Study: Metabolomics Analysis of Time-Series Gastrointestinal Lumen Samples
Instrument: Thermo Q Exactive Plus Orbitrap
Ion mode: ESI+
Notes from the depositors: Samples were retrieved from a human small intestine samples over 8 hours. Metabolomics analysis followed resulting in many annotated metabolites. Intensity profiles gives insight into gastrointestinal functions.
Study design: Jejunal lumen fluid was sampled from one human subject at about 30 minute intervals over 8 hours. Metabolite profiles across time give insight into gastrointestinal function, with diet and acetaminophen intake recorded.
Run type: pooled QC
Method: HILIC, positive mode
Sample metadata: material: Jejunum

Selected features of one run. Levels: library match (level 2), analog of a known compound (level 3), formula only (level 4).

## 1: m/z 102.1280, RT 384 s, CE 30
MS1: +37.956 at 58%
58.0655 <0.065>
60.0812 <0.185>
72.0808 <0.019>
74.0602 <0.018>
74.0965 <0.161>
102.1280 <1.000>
Ion formula C6H16N+; adduct and structure open.
Peak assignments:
m/z 58.0655 C3H8N+
m/z 60.0812 C3H10N+
m/z 72.0808 C4H10N+
m/z 74.0965 C4H12N+
m/z 102.1280 precursor

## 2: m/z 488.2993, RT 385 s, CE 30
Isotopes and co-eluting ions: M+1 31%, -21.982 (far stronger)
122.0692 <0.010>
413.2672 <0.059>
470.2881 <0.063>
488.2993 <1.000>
[M+Na]+ of C26H43NO6: glycocholic acid, CC(CCC(=O)NCC(=O)O)C1CCC2C3C(O)CC4CC(O)CCC4(C)C3CC(O)C12C, or an isomer much like it.
Structure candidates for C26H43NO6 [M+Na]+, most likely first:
glycocholic acid, CC(CCC(=O)NCC(=O)O)C1CCC2C3C(O)CC4CC(O)CCC4(C)C3CC(O)C12C: 36%
glycohyocholic acid, CC(CCC(=O)NCC(=O)O)C1CCC2C3C(O)C(O)C4CC(O)CCC4(C)C3CCC12C: 8%
CC(CCC(=O)NCC(=O)O)C1CCC2C3CC(O)C4CC(O)CCC4(C)C3CC(O)C12C: 7%
CC(CCC(=O)NCC(=O)O)C1CCC2C3(O)CCC4CC(O)CCC4(C)C3CC(O)C12C: 5%
not listed: 44%
Peak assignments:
m/z 413.2672 C24H38NaO4+
m/z 470.2881 C26H41NNaO5+
m/z 488.2993 precursor

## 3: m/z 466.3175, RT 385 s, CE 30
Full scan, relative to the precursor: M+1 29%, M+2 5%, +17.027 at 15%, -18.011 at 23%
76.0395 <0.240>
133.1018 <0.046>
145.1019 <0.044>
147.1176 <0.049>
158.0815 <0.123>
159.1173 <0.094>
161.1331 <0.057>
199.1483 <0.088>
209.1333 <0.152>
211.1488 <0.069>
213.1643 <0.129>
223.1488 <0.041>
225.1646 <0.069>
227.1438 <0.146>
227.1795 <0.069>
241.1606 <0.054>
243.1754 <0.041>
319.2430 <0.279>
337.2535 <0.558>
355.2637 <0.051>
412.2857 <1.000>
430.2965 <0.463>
[M+H]+ of glycocholic acid (C26H43NO6); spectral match. C1CC(C(C)CCC(=O)NCC(=O)O)C2(C)C(O)CC3C(C(O)CC4CC(O)CCC43C)C12 No standard was run, so an isomer is possible.
Peak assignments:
m/z 76.0395 C2H6NO2+
m/z 133.1018 C10H13+
m/z 145.1019 C11H13+
m/z 147.1176 C11H15+
m/z 158.0815 C7H12NO3+ (*C(C)CCC(=O)NCC(=O)O)
m/z 159.1173 C12H15+
m/z 161.1331 C12H17+
m/z 199.1483 C15H19+
m/z 209.1333 C16H17+
m/z 211.1488 C16H19+
m/z 213.1643 C16H21+
m/z 223.1488 C17H19+
m/z 225.1646 C17H21+
m/z 227.1438 C16H19O+
m/z 227.1795 C17H23+
m/z 319.2430 C24H31+
m/z 337.2535 C24H33O+
m/z 355.2637 C24H35O2+
m/z 412.2857 C26H38NO3+
m/z 430.2965 C26H40NO4+

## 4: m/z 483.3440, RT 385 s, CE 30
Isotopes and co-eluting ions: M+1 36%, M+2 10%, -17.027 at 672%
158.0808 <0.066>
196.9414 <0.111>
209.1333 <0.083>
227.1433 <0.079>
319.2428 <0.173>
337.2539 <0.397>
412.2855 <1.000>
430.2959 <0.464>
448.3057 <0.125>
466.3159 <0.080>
Formula C26H43NO6, ion [M+NH4]+. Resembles glycocholic acid (CC(CCC(=O)NCC(=O)O)C1CCC2C3C(O)CC4CC(O)CCC4(C)C3CC(O)C12C) but not peak for peak; possibly an isomer. (Lipids and lipid-like molecules > Steroids and steroid derivatives).
Peak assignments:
m/z 158.0808 C7H12NO3+
m/z 209.1333 C16H17+
m/z 227.1433 C16H19O+
m/z 319.2428 C24H31+
m/z 337.2539 C24H33O+
m/z 412.2855 C26H38NO3+

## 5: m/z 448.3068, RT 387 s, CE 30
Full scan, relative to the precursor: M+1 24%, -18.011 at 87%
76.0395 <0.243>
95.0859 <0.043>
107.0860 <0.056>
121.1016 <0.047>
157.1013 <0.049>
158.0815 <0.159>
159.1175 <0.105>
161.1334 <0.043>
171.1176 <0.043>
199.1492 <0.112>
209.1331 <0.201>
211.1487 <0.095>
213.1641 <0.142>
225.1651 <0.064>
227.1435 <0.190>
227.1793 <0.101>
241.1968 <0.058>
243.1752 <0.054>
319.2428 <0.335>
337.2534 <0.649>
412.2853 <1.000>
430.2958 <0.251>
Ion formula C26H42NO5+; adduct and structure open. Likely class: Steroids and steroid derivatives.
Peak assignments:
m/z 76.0395 C2H6NO2+
m/z 95.0859 C7H11+
m/z 107.0860 C8H11+
m/z 121.1016 C9H13+
m/z 157.1013 C12H13+
m/z 158.0815 C7H12NO3+
m/z 159.1175 C12H15+
m/z 161.1334 C12H17+
m/z 171.1176 C13H15+
m/z 199.1492 C15H19+
m/z 209.1331 C16H17+
m/z 211.1487 C16H19+
m/z 213.1641 C16H21+
m/z 225.1651 C17H21+
m/z 227.1435 C16H19O+
m/z 227.1793 C17H23+
m/z 243.1752 C17H23O+
m/z 319.2428 C24H31+
m/z 337.2534 C24H33O+
m/z 412.2853 C26H38NO3+
m/z 430.2958 C26H40NO4+

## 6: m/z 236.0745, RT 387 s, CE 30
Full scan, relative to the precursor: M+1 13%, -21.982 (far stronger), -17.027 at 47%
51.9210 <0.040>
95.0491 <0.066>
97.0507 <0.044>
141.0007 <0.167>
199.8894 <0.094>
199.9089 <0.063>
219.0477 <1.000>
Best structure, with high confidence: Diphenylsulfone, O=S(=O)(c1ccccc1)c1ccccc1 (C12H10O2S, [M+NH4]+). Likely class: Benzene and substituted derivatives.
Structure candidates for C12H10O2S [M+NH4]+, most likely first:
Diphenylsulfone, O=S(=O)(c1ccccc1)c1ccccc1: 94%
not listed: 6%
Peak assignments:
m/z 95.0491 C6H7O+
m/z 141.0007 C6H5O2S+ (*S(=O)(=O)c1ccccc1)
m/z 219.0477 C12H11O2S+

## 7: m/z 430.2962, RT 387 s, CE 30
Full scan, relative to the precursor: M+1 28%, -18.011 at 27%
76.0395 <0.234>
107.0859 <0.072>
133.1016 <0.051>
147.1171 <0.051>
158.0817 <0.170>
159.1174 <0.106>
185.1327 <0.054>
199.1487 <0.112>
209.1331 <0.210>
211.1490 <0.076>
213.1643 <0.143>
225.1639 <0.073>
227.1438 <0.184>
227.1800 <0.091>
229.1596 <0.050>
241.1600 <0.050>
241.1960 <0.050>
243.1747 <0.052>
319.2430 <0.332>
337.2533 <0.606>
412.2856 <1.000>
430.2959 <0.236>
Ion formula C26H40NO4+; adduct and structure open. Likely class: Steroids and steroid derivatives.
Peak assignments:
m/z 76.0395 C2H6NO2+
m/z 107.0859 C8H11+
m/z 133.1016 C10H13+
m/z 147.1171 C11H15+
m/z 158.0817 C7H12NO3+
m/z 159.1174 C12H15+
m/z 185.1327 C14H17+
m/z 199.1487 C15H19+
m/z 209.1331 C16H17+
m/z 211.1490 C16H19+
m/z 213.1643 C16H21+
m/z 225.1639 C17H21+
m/z 227.1438 C16H19O+
m/z 227.1800 C17H23+
m/z 229.1596 C16H21O+
m/z 241.1600 C17H21O+
m/z 241.1960 C18H25+
m/z 243.1747 C17H23O+
m/z 319.2430 C24H31+
m/z 337.2533 C24H33O+
m/z 412.2856 C26H38NO3+
m/z 430.2959 precursor

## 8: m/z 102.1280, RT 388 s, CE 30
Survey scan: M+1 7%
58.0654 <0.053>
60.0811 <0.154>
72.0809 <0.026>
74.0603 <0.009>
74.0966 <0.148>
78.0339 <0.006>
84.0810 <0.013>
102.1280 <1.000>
Ion formula C6H16N+; adduct and structure open. Likely class: Organonitrogen compounds.
Peak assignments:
m/z 58.0654 C3H8N+
m/z 60.0811 C3H10N+
m/z 72.0809 C4H10N+
m/z 74.0966 C4H12N+
m/z 102.1280 precursor

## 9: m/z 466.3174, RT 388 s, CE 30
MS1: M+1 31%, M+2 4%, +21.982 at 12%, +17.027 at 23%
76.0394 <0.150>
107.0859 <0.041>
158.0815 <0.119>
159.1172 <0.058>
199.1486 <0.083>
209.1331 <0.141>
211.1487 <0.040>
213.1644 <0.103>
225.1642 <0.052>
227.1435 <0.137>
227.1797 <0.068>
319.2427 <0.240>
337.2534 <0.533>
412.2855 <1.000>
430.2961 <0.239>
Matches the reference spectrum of glycocholic acid. Formula C26H43NO6, ion [M+H]+, structure CC(CCC(=O)NCC(=O)O)C1CCC2C3C(O)CC4CC(O)CCC4(C)C3CC(O)C12C. Belongs to Steroids and steroid derivatives.
Peak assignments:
m/z 76.0394 C2H6NO2+
m/z 107.0859 C8H11+
m/z 158.0815 C7H12NO3+ (*C(C)CCC(=O)NCC(=O)O)
m/z 159.1172 C12H15+
m/z 199.1486 C15H19+
m/z 209.1331 C16H17+
m/z 211.1487 C16H19+
m/z 213.1644 C16H21+
m/z 225.1642 C17H21+
m/z 227.1435 C16H19O+
m/z 227.1797 C17H23+
m/z 319.2427 C24H31+
m/z 337.2534 C24H33O+
m/z 412.2855 C26H38NO3+
m/z 430.2961 C26H40NO4+

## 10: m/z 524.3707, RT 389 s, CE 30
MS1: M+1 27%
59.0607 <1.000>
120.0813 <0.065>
Ion formula C28H50N3O6+; adduct and structure open. This ion alone may not settle the call.
Peak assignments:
m/z 59.0607 C2H7N2+
m/z 120.0813 C8H10N+

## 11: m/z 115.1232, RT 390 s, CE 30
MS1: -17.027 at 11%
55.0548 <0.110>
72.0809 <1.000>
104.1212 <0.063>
Ion formula C6H15N2+; adduct and structure open.
Peak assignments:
m/z 55.0548 C4H7+
m/z 72.0809 C4H10N+

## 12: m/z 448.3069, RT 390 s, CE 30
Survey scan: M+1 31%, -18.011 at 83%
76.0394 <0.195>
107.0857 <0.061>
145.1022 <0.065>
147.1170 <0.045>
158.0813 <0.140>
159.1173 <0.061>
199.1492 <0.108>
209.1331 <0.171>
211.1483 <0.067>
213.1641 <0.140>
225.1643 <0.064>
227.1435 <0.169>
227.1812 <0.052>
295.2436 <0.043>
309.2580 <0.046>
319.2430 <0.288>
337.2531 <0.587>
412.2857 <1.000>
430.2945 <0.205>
Ion formula C26H42NO5+; adduct and structure open. Likely class: Steroids and steroid derivatives.
Peak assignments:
m/z 76.0394 C2H6NO2+
m/z 107.0857 C8H11+
m/z 145.1022 C11H13+
m/z 147.1170 C11H15+
m/z 158.0813 C7H12NO3+
m/z 159.1173 C12H15+
m/z 199.1492 C15H19+
m/z 209.1331 C16H17+
m/z 211.1483 C16H19+
m/z 213.1641 C16H21+
m/z 225.1643 C17H21+
m/z 227.1435 C16H19O+
m/z 295.2436 C22H31+
m/z 309.2580 C23H33+
m/z 319.2430 C24H31+
m/z 337.2531 C24H33O+
m/z 412.2857 C26H38NO3+

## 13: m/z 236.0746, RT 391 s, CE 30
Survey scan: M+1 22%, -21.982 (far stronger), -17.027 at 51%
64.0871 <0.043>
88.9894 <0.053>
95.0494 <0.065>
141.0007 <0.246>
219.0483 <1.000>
Best structure, with high confidence: Diphenylsulfone, O=S(=O)(c1ccccc1)c1ccccc1 (C12H10O2S, [M+NH4]+). Likely class: Benzene and substituted derivatives.
Structure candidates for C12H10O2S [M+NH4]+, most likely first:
Diphenylsulfone, O=S(=O)(c1ccccc1)c1ccccc1: 95%
not listed: 5%
Peak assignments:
m/z 95.0494 C6H7O+
m/z 141.0007 C6H5O2S+ (*S(=O)(=O)c1ccccc1)
m/z 219.0483 C12H11O2S+

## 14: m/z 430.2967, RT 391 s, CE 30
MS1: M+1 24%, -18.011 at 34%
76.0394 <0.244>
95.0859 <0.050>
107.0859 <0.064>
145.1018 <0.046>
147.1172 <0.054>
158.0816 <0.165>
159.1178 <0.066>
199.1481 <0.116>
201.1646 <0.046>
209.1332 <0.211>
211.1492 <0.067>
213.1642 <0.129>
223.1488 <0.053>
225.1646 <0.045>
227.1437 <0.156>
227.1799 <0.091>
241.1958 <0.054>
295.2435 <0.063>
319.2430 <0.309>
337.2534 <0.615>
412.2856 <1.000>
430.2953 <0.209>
Ion formula C26H40NO4+; adduct and structure open. Likely class: Steroids and steroid derivatives.
Peak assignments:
m/z 76.0394 C2H6NO2+
m/z 95.0859 C7H11+
m/z 107.0859 C8H11+
m/z 145.1018 C11H13+
m/z 147.1172 C11H15+
m/z 158.0816 C7H12NO3+
m/z 159.1178 C12H15+
m/z 199.1481 C15H19+
m/z 201.1646 C15H21+
m/z 209.1332 C16H17+
m/z 211.1492 C16H19+
m/z 213.1642 C16H21+
m/z 223.1488 C17H19+
m/z 225.1646 C17H21+
m/z 227.1437 C16H19O+
m/z 227.1799 C17H23+
m/z 241.1958 C18H25+
m/z 295.2435 C22H31+
m/z 319.2430 C24H31+
m/z 337.2534 C24H33O+
m/z 412.2856 C26H38NO3+
m/z 430.2953 precursor

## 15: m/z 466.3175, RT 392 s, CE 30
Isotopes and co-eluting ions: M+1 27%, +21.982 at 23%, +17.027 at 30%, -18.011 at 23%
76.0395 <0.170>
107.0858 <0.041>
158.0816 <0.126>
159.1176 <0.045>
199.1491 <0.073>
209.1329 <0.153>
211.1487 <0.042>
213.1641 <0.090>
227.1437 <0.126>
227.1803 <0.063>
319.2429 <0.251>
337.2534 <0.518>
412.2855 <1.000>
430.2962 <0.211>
[M+H]+, C26H43NO6, CC(CCC(=O)NCC(=O)O)C1CCC2C3C(O)CC4CC(O)CCC4(C)C3CC(O)C12C, glycocholic acid [level 2]. Belongs to Lipids and lipid-like molecules / Steroids and steroid derivatives.
Peak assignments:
m/z 76.0395 C2H6NO2+
m/z 107.0858 C8H11+
m/z 158.0816 C7H12NO3+ (*C(C)CCC(=O)NCC(=O)O)
m/z 159.1176 C12H15+
m/z 199.1491 C15H19+
m/z 209.1329 C16H17+
m/z 211.1487 C16H19+
m/z 213.1641 C16H21+
m/z 227.1437 C16H19O+
m/z 227.1803 C17H23+
m/z 319.2429 C24H31+
m/z 337.2534 C24H33O+
m/z 412.2855 C26H38NO3+
m/z 430.2962 C26H40NO4+

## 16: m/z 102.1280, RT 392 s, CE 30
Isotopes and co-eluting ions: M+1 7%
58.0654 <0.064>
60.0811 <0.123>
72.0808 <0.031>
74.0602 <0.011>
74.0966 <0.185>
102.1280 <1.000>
Ion formula C6H16N+; adduct and structure open. Likely class: Organonitrogen compounds.
Peak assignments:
m/z 58.0654 C3H8N+
m/z 60.0811 C3H10N+
m/z 72.0808 C4H10N+
m/z 74.0966 C4H12N+
m/z 102.1280 precursor

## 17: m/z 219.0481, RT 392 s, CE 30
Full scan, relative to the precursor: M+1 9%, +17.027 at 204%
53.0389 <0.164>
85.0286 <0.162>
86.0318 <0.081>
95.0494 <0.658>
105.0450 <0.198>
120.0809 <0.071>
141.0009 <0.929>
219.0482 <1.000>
C12H11O2S+; most likely C12H10O2S as [M+H]+. No structure assigned.
Structure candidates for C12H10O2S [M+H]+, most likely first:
Diphenylsulfone, O=S(=O)(c1ccccc1)c1ccccc1: 44%
not listed: 56%
Peak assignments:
m/z 53.0389 C4H5+
m/z 85.0286 C4H5O2+
m/z 95.0494 C6H7O+
m/z 141.0009 C6H5O2S+
m/z 219.0482 precursor

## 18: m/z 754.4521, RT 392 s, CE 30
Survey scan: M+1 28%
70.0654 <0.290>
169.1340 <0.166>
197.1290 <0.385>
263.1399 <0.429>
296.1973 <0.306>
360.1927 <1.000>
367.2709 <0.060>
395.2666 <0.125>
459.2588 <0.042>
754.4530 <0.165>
C39H60N7O8+; most likely C39H59N7O8 as [M+H]+. No structure assigned. Likely class: Polypeptides.
Structure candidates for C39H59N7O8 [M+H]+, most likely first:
CC(C)C(NC(=O)C1CCCN1)C(=O)NC(C(=O)NC(C(=O)N1CCCC1C(=O)N1CCCC1C(=O)NC(Cc1ccccc1)C(=O)O)C(C)C)C(C)C (in silico): 8%
CC(C)C(N)C(=O)N1CCCC1C(=O)NC(C(=O)NC(C(=O)N1CCCC1C(=O)N1CCCC1C(=O)NC(Cc1ccccc1)C(=O)O)C(C)C)C(C)C (in silico): 4%
not listed: 88%
Peak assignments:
m/z 70.0654 C4H8N+
m/z 169.1340 C9H17N2O+
m/z 197.1290 C10H17N2O2+
m/z 263.1399 C14H19N2O3+
m/z 296.1973 C15H26N3O3+
m/z 360.1927 C19H26N3O4+
m/z 395.2666 C20H35N4O4+
m/z 754.4530 precursor

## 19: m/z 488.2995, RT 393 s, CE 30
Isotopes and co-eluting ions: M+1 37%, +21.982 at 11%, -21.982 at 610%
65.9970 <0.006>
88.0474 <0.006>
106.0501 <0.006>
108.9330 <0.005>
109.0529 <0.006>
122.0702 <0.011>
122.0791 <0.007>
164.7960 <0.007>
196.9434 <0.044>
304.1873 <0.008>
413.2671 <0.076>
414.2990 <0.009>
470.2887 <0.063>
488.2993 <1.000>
[M+Na]+ of C26H43NO6: glycocholic acid, CC(CCC(=O)NCC(=O)O)C1CCC2C3C(O)CC4CC(O)CCC4(C)C3CC(O)C12C, or an isomer much like it.
Structure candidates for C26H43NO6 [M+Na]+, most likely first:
glycocholic acid, CC(CCC(=O)NCC(=O)O)C1CCC2C3C(O)CC4CC(O)CCC4(C)C3CC(O)C12C: 34%
glycohyocholic acid, CC(CCC(=O)NCC(=O)O)C1CCC2C3C(O)C(O)C4CC(O)CCC4(C)C3CCC12C: 8%
CC(CCC(=O)NCC(=O)O)C1CCC2C3CC(O)C4CC(O)CCC4(C)C3CC(O)C12C: 7%
CC(CCC(=O)NCC(=O)O)C1CCC2C3(O)CCC4CC(O)CCC4(C)C3CC(O)C12C: 5%
not listed: 46%
Peak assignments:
m/z 65.9970 C3NO+
m/z 106.0501 C3H8NO3+
m/z 413.2671 C24H38NaO4+
m/z 414.2990 C24H41NNaO3+
m/z 470.2887 C26H41NNaO5+
m/z 488.2993 precursor

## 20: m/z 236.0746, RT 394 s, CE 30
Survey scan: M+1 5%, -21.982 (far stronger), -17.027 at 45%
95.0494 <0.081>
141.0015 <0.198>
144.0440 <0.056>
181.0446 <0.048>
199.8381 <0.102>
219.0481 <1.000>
Best structure, with high confidence: Diphenylsulfone, O=S(=O)(c1ccccc1)c1ccccc1 (C12H10O2S, [M+NH4]+). Likely class: Benzene and substituted derivatives.
Structure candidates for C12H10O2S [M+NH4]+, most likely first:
Diphenylsulfone, O=S(=O)(c1ccccc1)c1ccccc1: 95%
not listed: 5%
Peak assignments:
m/z 95.0494 C6H7O+
m/z 141.0015 C6H5O2S+ (*S(=O)(=O)c1ccccc1)
m/z 219.0481 C12H11O2S+

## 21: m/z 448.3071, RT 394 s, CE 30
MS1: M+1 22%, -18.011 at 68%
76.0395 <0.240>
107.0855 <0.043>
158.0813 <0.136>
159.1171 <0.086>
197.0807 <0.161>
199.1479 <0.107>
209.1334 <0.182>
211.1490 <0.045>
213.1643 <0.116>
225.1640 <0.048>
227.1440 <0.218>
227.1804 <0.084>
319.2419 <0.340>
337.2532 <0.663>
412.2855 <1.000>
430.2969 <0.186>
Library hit: glycocholic acid; C26H43NO6; [M+H-H2O]+; CC(CCC(=O)NCC(=O)O)C1CCC2C3C(O)CC4CC(O)CCC4(C)C3CC(O)C12C. Belongs to Lipids and lipid-like molecules / Steroids and steroid derivatives.
Peak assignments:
m/z 76.0395 C2H6NO2+
m/z 107.0855 C8H11+
m/z 158.0813 C7H12NO3+ (*C(C)CCC(=O)NCC(=O)O)
m/z 159.1171 C12H15+
m/z 199.1479 C15H19+
m/z 209.1334 C16H17+
m/z 211.1490 C16H19+
m/z 213.1643 C16H21+
m/z 225.1640 C17H21+
m/z 227.1440 C16H19O+
m/z 227.1804 C17H23+
m/z 319.2419 C24H31+
m/z 337.2532 C24H33O+
m/z 412.2855 C26H38NO3+
m/z 430.2969 C26H40NO4+

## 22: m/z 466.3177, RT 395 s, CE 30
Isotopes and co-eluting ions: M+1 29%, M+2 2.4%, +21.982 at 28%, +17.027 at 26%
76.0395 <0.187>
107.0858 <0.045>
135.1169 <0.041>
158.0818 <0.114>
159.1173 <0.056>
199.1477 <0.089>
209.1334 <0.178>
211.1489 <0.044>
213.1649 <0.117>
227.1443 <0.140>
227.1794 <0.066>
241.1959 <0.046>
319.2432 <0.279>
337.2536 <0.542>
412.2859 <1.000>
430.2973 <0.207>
Putatively glycocholic acid (C26H43NO6, [M+H]+): CC(CCC(=O)NCC(=O)O)C1CCC2C3C(O)CC4CC(O)CCC4(C)C3CC(O)C12C.
Peak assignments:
m/z 76.0395 C2H6NO2+
m/z 107.0858 C8H11+
m/z 135.1169 C10H15+
m/z 158.0818 C7H12NO3+ (*C(C)CCC(=O)NCC(=O)O)
m/z 159.1173 C12H15+
m/z 199.1477 C15H19+
m/z 209.1334 C16H17+
m/z 211.1489 C16H19+
m/z 213.1649 C16H21+
m/z 227.1443 C16H19O+
m/z 227.1794 C17H23+
m/z 241.1959 C18H25+
m/z 319.2432 C24H31+
m/z 337.2536 C24H33O+
m/z 412.2859 C26H38NO3+
m/z 430.2973 C26H40NO4+

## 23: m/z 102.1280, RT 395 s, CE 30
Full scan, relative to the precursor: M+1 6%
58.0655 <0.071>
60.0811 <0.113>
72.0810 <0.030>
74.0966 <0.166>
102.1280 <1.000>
Ion formula C6H16N+; adduct and structure open. Likely class: Organonitrogen compounds.
Peak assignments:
m/z 58.0655 C3H8N+
m/z 60.0811 C3H10N+
m/z 72.0810 C4H10N+
m/z 74.0966 C4H12N+
m/z 102.1280 precursor

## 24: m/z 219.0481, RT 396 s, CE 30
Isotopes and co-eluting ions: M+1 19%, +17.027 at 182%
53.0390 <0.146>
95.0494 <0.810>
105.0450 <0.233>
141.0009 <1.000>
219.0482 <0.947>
C12H11O2S+; most likely C12H10O2S as [M+H]+. No structure assigned. Likely class: Benzene and substituted derivatives.
Structure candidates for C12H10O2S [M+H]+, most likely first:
Diphenylsulfone, O=S(=O)(c1ccccc1)c1ccccc1: 45%
not listed: 55%
Peak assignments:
m/z 53.0390 C4H5+
m/z 95.0494 C6H7O+
m/z 141.0009 C6H5O2S+
m/z 219.0482 precursor

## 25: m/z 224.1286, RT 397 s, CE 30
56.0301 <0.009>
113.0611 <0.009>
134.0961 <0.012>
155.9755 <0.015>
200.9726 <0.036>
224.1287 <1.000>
No annotation.
